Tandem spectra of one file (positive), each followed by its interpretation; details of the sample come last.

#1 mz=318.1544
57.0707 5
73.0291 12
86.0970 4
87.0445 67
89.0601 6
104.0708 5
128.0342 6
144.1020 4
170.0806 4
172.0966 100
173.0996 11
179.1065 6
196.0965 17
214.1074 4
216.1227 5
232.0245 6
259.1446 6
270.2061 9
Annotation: The ion is C14H24NO7+. Possibly formed in the source. Eluted at 2.4 min.
Fragment ions: 216.1227: C10H18NO4+ (loss of C4H6O3) | 214.1074: C10H16NO4+ (loss of C4H8O3) | 196.0965: C10H14NO3+ (loss of C4H10O4) | 179.1065: C11H15O2+ (loss of C3H9NO5) | 172.0966: C8H14NO3+ (loss of C6H10O4) | 170.0806: C8H12NO3+ (loss of C6H12O4) | 144.1020: C7H14NO2+ (loss of C7H10O5) | 128.0342: C5H6NO3+ (loss of C9H18O4) | 104.0708: C4H10NO2+ | 89.0601: C4H9O2+ | 87.0445: C4H7O2+ | 86.0970: C5H12N+ | 73.0291: C3H5O2+ | 57.0707: C4H9+

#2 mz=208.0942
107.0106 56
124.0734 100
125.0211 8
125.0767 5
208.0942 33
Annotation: C9H15NNaO3+; most likely C9H15NO3 as [M+Na]+. No structure assigned. Eluted at 2.4 min.
Fragment ions: 208.0942: C9H15NNaO3+ precursor | 125.0211: C4H6NaO3+ (loss of C5H9N) | 124.0734: C5H11NNaO+ (loss of C4H4O2) | 107.0106: C4H4NaO2+ (loss of C5H11NO)

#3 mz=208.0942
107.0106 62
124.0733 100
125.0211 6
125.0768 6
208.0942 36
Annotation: C9H15NNaO3+; most likely C9H15NO3 as [M+Na]+. No structure assigned. Eluted at 2.5 min.
Fragment ions: 208.0942: C9H15NNaO3+ precursor | 125.0211: C4H6NaO3+ (loss of C5H9N) | 124.0733: C5H11NNaO+ (loss of C4H4O2) | 107.0106: C4H4NaO2+ (loss of C5H11NO)

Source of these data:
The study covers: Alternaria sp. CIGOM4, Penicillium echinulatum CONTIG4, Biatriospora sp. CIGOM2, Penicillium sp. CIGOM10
Acquired on: Q Exactive Plus
Study design: Fungal strains from deep-sea sediments of the Gulf of Mexico were grown on rice medium under different temperature and light conditions (OSMAC) to explore chemical diversity and antimicrobial potential. Extracts were profiled by LC-MS/MS and molecular networking.
Sample metadata: material: fungal solid rice culture extract; extract: methanol-chloroform 1:1, defatted with hexane
Study: SELECTED DEEP SEA SEDIMENT FUNGI CIGOM 20211012
